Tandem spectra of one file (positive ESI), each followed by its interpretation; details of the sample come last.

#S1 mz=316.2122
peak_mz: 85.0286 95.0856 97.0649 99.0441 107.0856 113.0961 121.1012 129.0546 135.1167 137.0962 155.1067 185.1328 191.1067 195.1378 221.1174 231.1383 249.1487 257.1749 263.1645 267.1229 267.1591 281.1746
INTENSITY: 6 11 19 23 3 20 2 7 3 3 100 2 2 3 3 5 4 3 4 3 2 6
Ion C16H30NO5+, likely [M+NH4]+ of C16H26O5; structure open. Estimated probability 0.93. Retention time: 471 s.
Fragment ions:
  281.1746 = C16H25O4+ (H2O + NH3 lost)
  249.1487 = C15H21O3+ (CH9NO2 lost)
  231.1383 = C15H19O2+ (CH11NO3 lost)
  155.1067 = C9H15O2+ (C7H15NO3 lost)
  129.0546 = C6H9O3+ (C10H21NO2 lost)
  113.0961 = C7H13O+
  99.0441 = C5H7O2+
  97.0649 = C6H9O+
  95.0856 = C7H11+
  85.0286 = C4H5O2+

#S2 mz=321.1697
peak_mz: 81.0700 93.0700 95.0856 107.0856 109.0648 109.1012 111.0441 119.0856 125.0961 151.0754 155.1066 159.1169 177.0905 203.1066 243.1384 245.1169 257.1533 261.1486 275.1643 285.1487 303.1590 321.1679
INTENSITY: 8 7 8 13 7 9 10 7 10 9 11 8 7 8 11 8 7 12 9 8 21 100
The ion is C18H25O5+. Estimated probability 0.99. Retention time: 471 s.
Fragment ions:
  321.1679 = C18H25O5+ (precursor)
  303.1590 = C18H23O4+ (H2O lost)
  285.1487 = C18H21O3+ (2 H2O lost)
  275.1643 = C17H23O3+ (CH2O2 lost)
  261.1486 = C16H21O3+ (C2H4O2 lost)
  257.1533 = C17H21O2+ (CH2O2 + H2O lost)
  245.1169 = C15H17O3+ (C3H8O2 lost)
  243.1384 = C16H19O2+ (C2H6O3 lost)
  203.1066 = C13H15O2+ (C5H10O3 lost)
  177.0905 = C11H13O2+ (C7H12O3 lost)
  159.1169 = C12H15+ (C6H10O5 lost)
  155.1066 = C9H15O2+ (C9H10O3 lost)
  151.0754 = C9H11O2+ (C9H14O3 lost)
  125.0961 = C8H13O+ (C10H12O4 lost)
  119.0856 = C9H11+
  111.0441 = C6H7O2+
  109.1012 = C8H13+
  109.0648 = C7H9O+
  107.0856 = C8H11+
  95.0856 = C7H11+
  93.0700 = C7H9+
  81.0700 = C6H9+

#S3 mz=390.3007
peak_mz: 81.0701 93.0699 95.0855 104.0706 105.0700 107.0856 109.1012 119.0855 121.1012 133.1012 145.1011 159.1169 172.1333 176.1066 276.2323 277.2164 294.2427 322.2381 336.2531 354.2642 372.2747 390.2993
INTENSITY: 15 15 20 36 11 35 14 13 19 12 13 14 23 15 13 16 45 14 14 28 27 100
The ion is C24H40NO3+. Estimated probability 0.95. Retention time: 472 s.
Fragment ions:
  390.2993 = C24H40NO3+ (precursor)
  336.2531 = C20H34NO3+ (C4H6 lost)
  322.2381 = C19H32NO3+ (C5H8 lost)
  294.2427 = C18H32NO2+ (C6H8O lost)
  277.2164 = C18H29O2+ (C6H11NO lost)
  276.2323 = C18H30NO+ (C6H10O2 lost)
  176.1066 = C11H14NO+
  172.1333 = C9H18NO2+
  159.1169 = C12H15+
  145.1011 = C11H13+
  133.1012 = C10H13+
  121.1012 = C9H13+
  119.0855 = C9H11+
  109.1012 = C8H13+
  107.0856 = C8H11+
  105.0700 = C8H9+
  104.0706 = C4H10NO2+
  95.0855 = C7H11+
  93.0699 = C7H9+
  81.0701 = C6H9+

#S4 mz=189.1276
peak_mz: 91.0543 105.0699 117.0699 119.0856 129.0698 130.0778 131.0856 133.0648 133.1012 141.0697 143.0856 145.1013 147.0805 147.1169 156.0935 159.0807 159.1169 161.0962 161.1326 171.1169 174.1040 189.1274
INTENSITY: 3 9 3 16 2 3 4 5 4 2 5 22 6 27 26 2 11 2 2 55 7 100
The ion is C13H17O+. Estimated probability 1.00. Retention time: 468 s.
Fragment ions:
  189.1274 = C13H17O+ (precursor)
  174.1040 = C12H14O+•
  171.1169 = C13H15+ (H2O lost)
  159.1169 = C12H15+ (CH2O lost)
  159.0807 = C11H11O+ (C2H6 lost)
  156.0935 = C12H12+•
  147.1169 = C11H15+ (C2H2O lost)
  147.0805 = C10H11O+ (C3H6 lost)
  145.1013 = C11H13+ (C2H4O lost)
  143.0856 = C11H11+ (C2H6O lost)
  133.1012 = C10H13+ (C3H4O lost)
  133.0648 = C9H9O+ (C4H8 lost)
  131.0856 = C10H11+ (C3H6O lost)
  119.0856 = C9H11+ (C4H6O lost)
  117.0699 = C9H9+ (C4H8O lost)
  105.0699 = C8H9+ (C5H8O lost)
  91.0543 = C7H7+ (C6H10O lost)

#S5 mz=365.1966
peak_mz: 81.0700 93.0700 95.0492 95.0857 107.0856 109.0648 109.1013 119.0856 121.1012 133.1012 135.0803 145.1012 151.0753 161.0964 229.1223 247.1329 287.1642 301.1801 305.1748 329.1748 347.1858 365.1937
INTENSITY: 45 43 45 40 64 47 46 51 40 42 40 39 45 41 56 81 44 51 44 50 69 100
Not annotated. Retention time: 464 s.

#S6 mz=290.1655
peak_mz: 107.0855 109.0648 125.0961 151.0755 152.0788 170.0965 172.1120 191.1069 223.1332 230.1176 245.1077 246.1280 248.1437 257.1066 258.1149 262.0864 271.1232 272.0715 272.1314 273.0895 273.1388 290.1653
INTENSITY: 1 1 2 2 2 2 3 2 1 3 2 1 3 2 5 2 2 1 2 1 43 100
Ion C19H20N3+, likely [M+H]+ of C19H19N3; structure open. Estimated probability 0.94. Retention time: 473 s.
Fragment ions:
  290.1653 = C19H20N3+ (precursor)
  273.1388 = C19H17N2+ (NH3 lost)
  258.1149 = C18H14N2+•
  248.1437 = C18H18N+ (CH2N2 lost)
  245.1077 = C17H13N2+ (C2H7N lost)
  172.1120 = C12H14N+ (C7H6N2 lost)
  170.0965 = C12H12N+ (C7H8N2 lost)

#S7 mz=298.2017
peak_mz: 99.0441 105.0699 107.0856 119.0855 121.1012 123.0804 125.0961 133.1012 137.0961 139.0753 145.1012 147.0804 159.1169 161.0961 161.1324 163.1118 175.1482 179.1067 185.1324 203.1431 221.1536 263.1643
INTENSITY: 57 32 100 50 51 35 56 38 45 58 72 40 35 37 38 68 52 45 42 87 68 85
Ion C16H28NO4+, likely [M+NH4]+ of C16H24O4; structure open. Estimated probability 0.99. Retention time: 467 s.
Fragment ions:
  263.1643 = C16H23O3+ (H2O + NH3 lost)
  221.1536 = C14H21O2+ (C2H7NO2 lost)
  203.1431 = C14H19O+ (C2H9NO3 lost)
  185.1324 = C14H17+ (C2H11NO4 lost)
  179.1067 = C11H15O2+ (C5H13NO2 lost)
  175.1482 = C13H19+ (C3H9NO4 lost)
  163.1118 = C11H15O+ (C5H13NO3 lost)
  161.1324 = C12H17+ (C4H11NO4 lost)
  161.0961 = C11H13O+ (C5H15NO3 lost)
  159.1169 = C12H15+ (C4H13NO4 lost)
  147.0804 = C10H11O+ (C6H17NO3 lost)
  145.1012 = C11H13+ (C5H15NO4 lost)
  139.0753 = C8H11O2+ (C8H17NO2 lost)
  137.0961 = C9H13O+ (C7H15NO3 lost)
  133.1012 = C10H13+ (C6H15NO4 lost)
  125.0961 = C8H13O+ (C8H15NO3 lost)
  123.0804 = C8H11O+ (C8H17NO3 lost)
  121.1012 = C9H13+ (C7H15NO4 lost)
  119.0855 = C9H11+ (C7H17NO4 lost)
  107.0856 = C8H11+ (C8H17NO4 lost)
  105.0699 = C8H9+ (C8H19NO4 lost)
  99.0441 = C5H7O2+ (C11H21NO2 lost)

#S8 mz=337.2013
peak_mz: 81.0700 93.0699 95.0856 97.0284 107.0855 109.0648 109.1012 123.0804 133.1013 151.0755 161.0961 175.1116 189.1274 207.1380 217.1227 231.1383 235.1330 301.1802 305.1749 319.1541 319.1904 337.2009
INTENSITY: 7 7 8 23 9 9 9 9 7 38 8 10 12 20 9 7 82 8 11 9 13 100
The ion is C19H29O5+. Estimated probability 1.00. Retention time: 462 s.
Fragment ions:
  337.2009 = C19H29O5+ (precursor)
  319.1904 = C19H27O4+ (H2O lost)
  305.1749 = C18H25O4+ (CH4O lost)
  301.1802 = C19H25O3+ (2 H2O lost)
  235.1330 = C14H19O3+ (C5H10O2 lost)
  231.1383 = C15H19O2+ (C4H10O3 lost)
  217.1227 = C14H17O2+ (C5H12O3 lost)
  207.1380 = C13H19O2+ (C6H10O3 lost)
  189.1274 = C13H17O+ (C6H12O4 lost)
  175.1116 = C12H15O+ (C7H14O4 lost)
  161.0961 = C11H13O+ (C8H16O4 lost)
  151.0755 = C9H11O2+ (C10H18O3 lost)
  133.1013 = C10H13+
  123.0804 = C8H11O+
  109.1012 = C8H13+
  109.0648 = C7H9O+
  107.0855 = C8H11+
  97.0284 = C5H5O2+
  95.0856 = C7H11+
  93.0699 = C7H9+
  81.0700 = C6H9+

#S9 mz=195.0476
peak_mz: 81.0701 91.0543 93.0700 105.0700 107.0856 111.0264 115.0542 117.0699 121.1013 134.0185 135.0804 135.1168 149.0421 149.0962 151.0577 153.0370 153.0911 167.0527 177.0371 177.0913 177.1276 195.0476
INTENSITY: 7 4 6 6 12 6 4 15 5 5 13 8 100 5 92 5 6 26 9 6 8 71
The ion is C10H11O2S+. Estimated probability 0.99. Retention time: 466 s.
Fragment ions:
  195.0476 = C10H11O2S+ (precursor)
  177.0371 = C10H9OS+ (H2O lost)
  167.0527 = C9H11OS+ (CO lost)
  153.0370 = C8H9OS+ (C2H2O lost)
  151.0577 = C9H11S+ (CO2 lost)
  149.0421 = C9H9S+ (CH2O2 lost)
  135.0804 = C9H11O+ (COS lost)
  117.0699 = C9H9+ (CH2O2S lost)
  111.0264 = C6H7S+ (C4H4O2 lost)
  107.0856 = C8H11+ (C2O2S lost)
  105.0700 = C8H9+ (C2H2O2S lost)
  93.0700 = C7H9+ (C3H2O2S lost)
  81.0701 = C6H9+ (C4H2O2S lost)

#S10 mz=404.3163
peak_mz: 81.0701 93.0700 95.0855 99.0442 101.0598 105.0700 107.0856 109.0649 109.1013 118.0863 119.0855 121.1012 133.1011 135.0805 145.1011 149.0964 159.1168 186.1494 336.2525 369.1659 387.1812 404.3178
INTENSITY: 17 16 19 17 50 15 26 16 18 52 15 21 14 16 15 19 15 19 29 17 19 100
The ion is C25H42NO3+. Estimated probability 0.97. Retention time: 466 s.
Fragment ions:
  404.3178 = C25H42NO3+ (precursor)
  336.2525 = C20H34NO3+ (C5H8 lost)
  186.1494 = C10H20NO2+
  159.1168 = C12H15+
  149.0964 = C10H13O+
  145.1011 = C11H13+
  135.0805 = C9H11O+
  133.1011 = C10H13+
  121.1012 = C9H13+
  119.0855 = C9H11+
  118.0863 = C5H12NO2+
  109.1013 = C8H13+
  109.0649 = C7H9O+
  107.0856 = C8H11+
  105.0700 = C8H9+
  101.0598 = C5H9O2+
  99.0442 = C5H7O2+
  95.0855 = C7H11+
  93.0700 = C7H9+
  81.0701 = C6H9+

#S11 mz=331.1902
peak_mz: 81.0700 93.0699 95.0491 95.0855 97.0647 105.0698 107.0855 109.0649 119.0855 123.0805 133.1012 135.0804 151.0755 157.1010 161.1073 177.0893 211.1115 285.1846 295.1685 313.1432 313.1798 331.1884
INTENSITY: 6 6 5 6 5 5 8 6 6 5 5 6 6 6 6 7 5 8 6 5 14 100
The ion is C20H27O4+. Estimated probability 1.00. Retention time: 463 s.
Fragment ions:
  331.1884 = C20H27O4+ (precursor)
  313.1798 = C20H25O3+ (H2O lost)
  295.1685 = C20H23O2+ (2 H2O lost)
  285.1846 = C19H25O2+ (CH2O2 lost)
  211.1115 = C15H15O+ (C5H12O3 lost)
  157.1010 = C12H13+ (C8H14O4 lost)
  151.0755 = C9H11O2+ (C11H16O2 lost)
  135.0804 = C9H11O+ (C11H16O3 lost)
  133.1012 = C10H13+ (C10H14O4 lost)
  123.0805 = C8H11O+
  119.0855 = C9H11+
  109.0649 = C7H9O+
  107.0855 = C8H11+
  105.0698 = C8H9+
  97.0647 = C6H9O+
  95.0855 = C7H11+
  95.0491 = C6H7O+
  93.0699 = C7H9+
  81.0700 = C6H9+

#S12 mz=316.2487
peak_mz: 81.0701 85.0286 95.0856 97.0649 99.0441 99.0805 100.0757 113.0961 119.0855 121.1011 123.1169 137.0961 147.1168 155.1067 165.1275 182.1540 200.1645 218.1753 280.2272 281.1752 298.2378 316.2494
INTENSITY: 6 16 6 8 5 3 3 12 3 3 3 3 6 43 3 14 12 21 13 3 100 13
The ion is C17H34NO4+. Estimated probability 1.00. Retention time: 462 s.
Fragment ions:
  316.2494 = C17H34NO4+ (precursor)
  298.2378 = C17H32NO3+ (H2O lost)
  280.2272 = C17H30NO2+ (2 H2O lost)
  218.1753 = C11H24NO3+ (C6H10O lost)
  200.1645 = C11H22NO2+ (C6H12O2 lost)
  182.1540 = C11H20NO+ (C6H14O3 lost)
  155.1067 = C9H15O2+ (C8H19NO2 lost)
  147.1168 = C11H15+ (C6H19NO4 lost)
  113.0961 = C7H13O+
  99.0441 = C5H7O2+
  97.0649 = C6H9O+
  95.0856 = C7H11+
  85.0286 = C4H5O2+
  81.0701 = C6H9+

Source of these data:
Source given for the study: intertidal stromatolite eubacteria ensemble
Instrument: Q Exactive
Sample: material: pool water (dissolved organic matter); site: S9; method: C18 reverse phase, positive ESI, Q Exactive; extract: methanol (100%); setting: marine water
Study: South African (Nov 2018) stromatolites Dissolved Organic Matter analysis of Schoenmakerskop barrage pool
